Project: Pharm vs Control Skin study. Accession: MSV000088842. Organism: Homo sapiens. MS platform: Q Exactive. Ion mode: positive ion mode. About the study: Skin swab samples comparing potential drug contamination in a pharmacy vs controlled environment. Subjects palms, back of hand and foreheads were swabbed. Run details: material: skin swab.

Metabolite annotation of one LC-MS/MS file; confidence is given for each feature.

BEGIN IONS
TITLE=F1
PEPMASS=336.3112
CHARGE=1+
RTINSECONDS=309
89.0598 999
151.0967 549 C6H15O4+
133.0861 245
57.0704 222 C4H9+
71.0859 212 C5H11+
85.1014 171 C6H13+
319.2850 147 C18H39O4+
107.0703 60 C4H11O3+
END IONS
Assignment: [M+NH4]+ of C18H38O4: Triethylene Glycol Monododecyl Ether, CCCCCCCCCCCCOCCOCCOCCO, or an isomer much like it. Class: Organooxygen compounds.
Structure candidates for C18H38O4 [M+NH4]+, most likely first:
Triethylene Glycol Monododecyl Ether, CCCCCCCCCCCCOCCOCCOCCO: 0.35
2-[2-[2-(10-methylundecoxy)ethoxy]ethoxy]ethanol, CC(C)CCCCCCCCCOCCOCCOCCO: 0.06
2-[2-[2-(3-methylundecoxy)ethoxy]ethoxy]ethanol, CCCCCCCCC(C)CCOCCOCCOCCO: 0.05
2-[2-[2-(9-methylundecoxy)ethoxy]ethoxy]ethanol, CCC(C)CCCCCCCCOCCOCCOCCO: 0.04
2-[2-[2-(5-methylundecoxy)ethoxy]ethoxy]ethanol, CCCCCCC(C)CCCCOCCOCCOCCO: 0.03
none of these: 0.47

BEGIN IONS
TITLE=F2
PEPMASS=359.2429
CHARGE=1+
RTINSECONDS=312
125.0963 999 C8H13O+
217.1437 940 C11H21O4+
97.1013 723 C7H13+
153.0913 373 C9H13O2+
107.0857 305 C8H11+
135.0806 291 C9H11O+
189.1124 252 C9H17O4+
55.0548 176 C4H7+
83.0858 175 C6H11+
171.1019 175 C9H15O3+
171.1384 162 C10H19O2+
93.0700 90 C7H9+
199.1331 83 C11H19O3+
143.1068 73 C8H15O2+
67.0547 67 C5H7+
95.0855 59 C7H11+
81.0698 56 C6H9+
148.9879 43
END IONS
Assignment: Likely formula C19H34O6 ([M+H]+, ion C19H35O6+).
Structure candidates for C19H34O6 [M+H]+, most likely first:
CCOC(=O)CCCCCCCC(=O)OCCCCCCCC(=O)O (in silico): 0.15
CCOC(=O)CCCCCCCOC(=O)CCCCCCCC(=O)O (in silico): 0.04
none of these: 0.81

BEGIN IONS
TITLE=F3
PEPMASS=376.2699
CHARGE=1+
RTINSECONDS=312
217.1437 999 C11H21O4+
125.0962 690 C8H13O+
97.1013 356 C7H13+
189.1125 225 C9H17O4+
153.0911 208 C9H13O2+
135.0807 185 C9H11O+
107.0857 185 C8H11+
171.1020 150 C9H15O3+
171.1389 95 C10H19O2+
199.1337 90 C11H19O3+
83.0860 80 C6H11+
143.1078 80 C8H15O2+
359.2420 59
217.1643 57
95.0863 45 C7H11+
55.0549 44 C4H7+
END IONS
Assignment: Likely formula C19H34O6 ([M+NH4]+, ion C19H38NO6+).
Structure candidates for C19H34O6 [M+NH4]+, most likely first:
CCOC(=O)CCCCCCCC(=O)OCCCCCCCC(=O)O (in silico): 0.17
CCOC(=O)CCCCCCCOC(=O)CCCCCCCC(=O)O (in silico): 0.03
none of these: 0.80

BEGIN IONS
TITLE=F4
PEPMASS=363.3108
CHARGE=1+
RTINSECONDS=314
89.0599 999
57.0704 323 C4H9+
133.0861 321
71.0859 250 C5H11+
85.1014 160 C6H13+
195.1229 138 C8H19O5+
151.0970 57 C6H15O4+
107.0705 49 C4H11O3+
177.1123 44
END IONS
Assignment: 3,6,9,12-Tetraoxatetracosan-1-ol, C20H42O5, [M+H]+, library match (level 2). SMILES CCCCCCCCCCCCOCCOCCOCCOCCO The spectrum does not place double bonds or branches.

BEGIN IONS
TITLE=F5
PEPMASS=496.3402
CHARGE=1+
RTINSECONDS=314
184.0735 999 C5H15NO4P+
104.1071 981 C5H14NO+
86.0966 220 C5H12N+
125.0000 74 C2H6O4P+
496.3425 66 precursor
60.0813 57 C3H10N+
END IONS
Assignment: [M+H]+ of LPC 16:0, C24H50NO7P (rule-based lipid annotation).

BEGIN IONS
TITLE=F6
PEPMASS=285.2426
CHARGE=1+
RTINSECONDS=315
211.2059 999 C14H27O+
95.0856 843 C7H11+
81.0701 710 C6H9+
203.1798 474 C15H23+
109.1013 465 C8H13+
69.0703 401 C5H9+
221.1905 363 C15H25O+
97.1013 353 C7H13+
123.1169 291 C9H15+
67.0547 266 C5H7+
239.2008 251 C15H27O2+
83.0858 233 C6H11+
133.1012 222 C10H13+
147.1168 219 C11H15+
137.1330 180 C10H17+
137.0966 149 C9H13O+
121.1016 147 C9H13+
55.0548 145 C4H7+
71.0496 143 C4H7O+
119.0856 139 C9H11+
111.1169 124 C8H15+
107.0857 119 C8H11+
END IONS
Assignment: Likely formula C17H32O3 ([M+H]+, ion C17H33O3+).

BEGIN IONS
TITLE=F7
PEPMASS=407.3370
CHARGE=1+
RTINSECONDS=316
89.0599 999
133.0862 386
57.0704 300 C4H9+
71.0859 251 C5H11+
85.1014 193 C6H13+
239.1490 51 C10H23O6+
177.1120 50
END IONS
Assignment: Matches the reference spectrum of Laureth-5. Formula C22H46O6, ion [M+H]+, structure O(CCO)CCOCCOCCOCCOCCCCCCCCCCCC. Chain, branch and double-bond positions are not determined.

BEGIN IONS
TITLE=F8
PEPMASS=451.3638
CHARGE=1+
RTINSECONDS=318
89.0599 999
57.0704 395 C4H9+
133.0860 336
71.0860 244 C5H11+
85.1014 142 C6H13+
177.1133 65
73.0651 62 C4H9O+
69.0703 60 C5H9+
81.0699 58 C6H9+
379.8465 42
END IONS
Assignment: Likely formula C24H50O7 ([M+H]+, ion C24H51O7+).
Structure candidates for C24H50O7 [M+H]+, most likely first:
Hexaethylene glycol monododecyl ether, CCCCCCCCCCCCOCCOCCOCCOCCOCCOCCO: 0.30
none of these: 0.70

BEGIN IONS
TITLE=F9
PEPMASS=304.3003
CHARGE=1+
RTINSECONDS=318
304.3002 999 precursor
91.0543 452 C7H7+
212.2375 269 C14H30N+
58.0657 138 C3H8N+
END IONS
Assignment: [M]+ of C21H38N: Benzododecinium, CCCCCCCCCCCC[N+](C)(C)Cc1ccccc1, or an isomer much like it. Class: Benzene and substituted derivatives.
Structure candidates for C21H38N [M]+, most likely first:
Benzododecinium, CCCCCCCCCCCC[N+](C)(C)Cc1ccccc1: 0.97
none of these: 0.03

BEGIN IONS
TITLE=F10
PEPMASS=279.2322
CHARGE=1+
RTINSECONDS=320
95.0856 999 C7H11+
81.0701 929 C6H9+
67.0546 685 C5H7+
109.1013 399 C8H13+
279.2319 259 precursor
123.1169 216 C9H15+
137.1326 154 C10H17+
121.1014 148 C9H13+
107.0860 108 C8H11+
173.1329 108
69.0705 104 C5H9+
93.0701 97 C7H9+
83.0860 84 C6H11+
109.0654 80 C7H9O+
145.1015 79 C11H13+
151.1488 74 C11H19+
135.1172 73 C10H15+
131.0859 71 C10H11+
149.1337 70 C11H17+
147.1176 67 C11H15+
133.1014 65 C10H13+
163.1124 64 C11H15O+
END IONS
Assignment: Ion formula C18H31O2+; adduct and structure open.

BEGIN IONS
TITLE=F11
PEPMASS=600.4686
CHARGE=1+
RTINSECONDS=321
89.0599 999 C4H9O2+
133.0861 488 C6H13O3+
57.0704 291 C4H9+
71.0859 225 C5H11+
85.1014 176 C6H13+
177.1122 145 C8H17O4+
73.0652 86 C4H9O+
87.0443 65 C4H7O2+
117.0911 60 C6H13O2+
END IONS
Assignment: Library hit: Polidocanol; C30H62O10; [M+NH4]+; CCCCCCCCCCCCOCCOCCOCCOCCOCCOCCOCCOCCOCCO. Chain isomers are possible.

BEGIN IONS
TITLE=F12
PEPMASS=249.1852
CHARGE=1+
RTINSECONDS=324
179.1068 999 C11H15O2+
109.0288 341 C6H5O2+
249.1861 192 precursor
137.0602 166 C8H9O2+
71.0861 157 C5H11+
99.0806 80 C6H11O+
91.8895 59
50.9240 52
END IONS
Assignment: Ion formula C16H25O2+; adduct and structure open.

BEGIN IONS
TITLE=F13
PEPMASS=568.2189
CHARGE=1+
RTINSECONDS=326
149.0600 999 C9H9O2+
193.0862 220 C11H13O3+
105.0337 140 C7H5O+
END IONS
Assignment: Likely formula C30H30O10 ([M+NH4]+, ion C30H34NO10+).
Structure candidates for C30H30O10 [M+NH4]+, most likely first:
O=C(OCCOCCOC(=O)c1ccccc1C(=O)OCCOCCOC(=O)c1ccccc1)c1ccccc1 (in silico): 0.19
none of these: 0.81

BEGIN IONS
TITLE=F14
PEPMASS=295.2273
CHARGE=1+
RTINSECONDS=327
179.1433 999 C12H19O+
71.0859 476 C5H11+
93.0700 422 C7H9+
135.1170 363 C10H15+
81.0701 334 C6H9+
121.1013 299 C9H13+
277.2166 297 C18H29O2+
99.0805 294 C6H11O+
107.0856 262 C8H11+
95.0857 240 C7H11+
79.0545 196 C6H7+
67.0547 174 C5H7+
161.1328 135 C12H17+
133.1013 118 C10H13+
151.1118 117 C10H15O+
119.0857 112 C9H11+
91.0545 110 C7H7+
105.0701 98 C8H9+
149.1327 95 C11H17+
109.1014 88 C8H13+
83.0494 78 C5H7O+
69.0703 77 C5H9+
END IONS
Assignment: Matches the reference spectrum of FA 18:3;O: C18H30O3, ion [M+H]+. The places of the oxygens and of any double bond are not determined.

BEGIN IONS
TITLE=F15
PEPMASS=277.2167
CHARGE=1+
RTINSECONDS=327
179.1433 999 C12H19O+
93.0700 695 C7H9+
71.0859 580 C5H11+
135.1170 561 C10H15+
121.1013 519 C9H13+
81.0702 457 C6H9+
107.0857 413 C8H11+
277.2165 397 precursor
95.0856 355 C7H11+
79.0545 350 C6H7+
99.0805 282 C6H11O+
67.0548 269 C5H7+
91.0542 214 C7H7+
119.0859 208 C9H11+
105.0698 189 C8H9+
161.1330 157 C12H17+
151.1119 155 C10H15O+
133.1015 134 C10H13+
69.0703 134 C5H9+
109.1016 128 C8H13+
149.1328 113 C11H17+
83.0858 112 C6H11+
END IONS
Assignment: Ion formula C18H29O2+; adduct and structure open.

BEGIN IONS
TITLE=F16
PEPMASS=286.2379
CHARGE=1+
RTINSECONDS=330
76.0397 999 C2H6NO2+
95.0856 168 C7H11+
71.0859 147 C5H11+
57.0705 146 C4H9+
85.1014 105 C6H13+
211.2055 93
109.1015 81 C8H13+
269.2117 72
81.0701 59 C6H9+
69.0704 58 C5H9+
251.2019 52
67.0546 43 C5H7+
END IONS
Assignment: [M+H]+ of Gly-C14:0 (C16H31NO3); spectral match. CCCCCCCCCCCCCC(=O)NCC(=O)O The spectrum does not place double bonds or branches.

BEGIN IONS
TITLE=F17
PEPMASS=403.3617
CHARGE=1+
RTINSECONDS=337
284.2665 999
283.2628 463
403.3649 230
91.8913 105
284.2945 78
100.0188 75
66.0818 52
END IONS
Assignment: Unknown.

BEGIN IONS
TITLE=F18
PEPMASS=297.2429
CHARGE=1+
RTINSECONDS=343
183.1382 999 C11H19O2+
279.2325 556 C18H31O2+
95.0856 525 C7H11+
81.0702 413 C6H9+
169.1228 309 C10H17O2+
109.1011 290 C8H13+
69.0704 278 C5H9+
67.0546 257 C5H7+
121.1009 255 C9H13+
251.2375 236 C17H31O+
139.1123 200 C9H15O+
135.1175 190 C10H15+
123.1175 170 C9H15+
57.0706 161 C4H9+
169.1596 155 C11H21O+
71.0862 153 C5H11+
107.0859 148 C8H11+
55.0551 122 C4H7+
93.0702 117 C7H9+
243.2122 109
97.1017 108 C7H13+
147.1180 106 C11H15+
END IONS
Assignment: Ion formula C18H33O3+; adduct and structure open.

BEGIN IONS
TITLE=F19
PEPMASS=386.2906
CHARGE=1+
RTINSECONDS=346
130.0501 999 C5H8NO3+
148.0606 964 C5H10NO4+
84.0446 353 C4H6NO+
102.0550 279 C4H8NO2+
95.0862 59 C7H11+
71.0862 51
57.0706 49
END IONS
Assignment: C21H39NO5, [M+H]+, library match (level 2). SMILES CCCCCCCCCCCCCCCC(=O)NC(CCC(=O)O)C(=O)O The spectrum does not place double bonds or branches.

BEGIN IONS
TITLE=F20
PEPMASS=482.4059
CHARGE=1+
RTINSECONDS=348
89.0598 999
133.0861 603
71.0859 597 C5H11+
57.0704 557 C4H9+
85.1014 486 C6H13+
283.1758 217 C12H27O7+
177.1120 161
465.3801 135 C25H53O7+
97.1012 104 C7H13+
69.0703 86 C5H9+
117.9104 76
95.9392 60
97.0650 58 C6H9O+
52.9176 54
END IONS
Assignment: Likely formula C25H52O7 ([M+NH4]+, ion C25H56NO7+).
Structure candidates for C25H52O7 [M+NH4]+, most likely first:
CCCCCCCCCCCCCOCCOCCOCCOCCOCCOCCO: 0.30
CC(C)CCCCCCCCCCOCCOCCOCCOCCOCCOCCO: 0.11
none of these: 0.59

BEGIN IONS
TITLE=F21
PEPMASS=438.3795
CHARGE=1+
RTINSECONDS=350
89.0599 999
133.0862 675
71.0859 538 C5H11+
57.0704 517 C4H9+
85.1013 392 C6H13+
421.3510 246
239.1495 243 C10H23O6+
177.1125 117
69.0704 82 C5H9+
91.8912 65
97.1013 45 C7H13+
99.1171 44 C7H15+
195.1232 44 C8H19O5+
139.1560 41
END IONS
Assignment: Likely formula C23H48O6 ([M+NH4]+, ion C23H52NO6+). Class: Organooxygen compounds.
Structure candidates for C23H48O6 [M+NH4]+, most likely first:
2-[2-[2-[2-(2-tridecoxyethoxy)ethoxy]ethoxy]ethoxy]ethanol, CCCCCCCCCCCCCOCCOCCOCCOCCOCCO: 0.30
none of these: 0.70

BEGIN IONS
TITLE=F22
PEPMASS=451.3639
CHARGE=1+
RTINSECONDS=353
89.0598 999
133.0860 432
57.0704 366 C4H9+
71.0860 271 C5H11+
85.1014 201 C6H13+
177.1125 65
87.0442 47 C4H7O2+
91.8916 44
END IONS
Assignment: Likely formula C24H50O7 ([M+H]+, ion C24H51O7+).
Structure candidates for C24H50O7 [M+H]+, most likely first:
Hexaethylene glycol monododecyl ether, CCCCCCCCCCCCOCCOCCOCCOCCOCCOCCO: 0.30
none of these: 0.70

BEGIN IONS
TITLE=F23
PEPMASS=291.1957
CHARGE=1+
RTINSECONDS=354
151.1120 999 C10H15O+
111.0805 256 C7H11O+
291.1955 245 precursor
107.0493 184 C7H7O+
93.0701 157 C7H9+
163.1118 155 C11H15O+
273.1864 125
55.0183 107 C3H3O+
135.0806 106 C9H11O+
177.1277 102 C12H17O+
153.0912 95 C9H13O2+
175.1127 90 C12H15O+
121.0652 89 C8H9O+
85.0651 87 C5H9O+
161.0965 86 C11H13O+
107.0858 85 C8H11+
95.0493 85 C6H7O+
79.0547 82 C6H7+
95.0860 80 C7H11+
123.0807 78 C8H11O+
119.0856 74 C9H11+
149.0956 71 C10H13O+
END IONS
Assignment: Ion formula C18H27O3+; adduct and structure open.

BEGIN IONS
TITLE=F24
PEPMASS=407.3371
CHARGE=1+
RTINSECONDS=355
89.0598 999
133.0860 394
57.0704 278 C4H9+
71.0859 237 C5H11+
85.1014 136 C6H13+
177.1127 65
239.1492 55 C10H23O6+
73.0652 45 C4H9O+
97.1011 40 C7H13+
END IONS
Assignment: [M+H]+ of Laureth-5 (C22H46O6); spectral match. CCCCCCCCCCCCOCCOCCOCCOCCOCCO The spectrum does not place double bonds or branches.

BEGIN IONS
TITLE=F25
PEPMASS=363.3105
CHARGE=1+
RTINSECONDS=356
89.0598 999
57.0704 299 C4H9+
133.0861 262
71.0859 238 C5H11+
85.1013 161 C6H13+
195.1226 144 C8H19O5+
107.0705 51 C4H11O3+
177.1122 48
73.0651 46 C4H9O+
151.0966 44 C6H15O4+
363.3111 40 precursor
END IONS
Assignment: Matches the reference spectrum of 3,6,9,12-Tetraoxatetracosan-1-ol. Formula C20H42O5, ion [M+H]+, structure CCCCCCCCCCCCOCCOCCOCCOCCO. Chain, branch and double-bond positions are not determined.
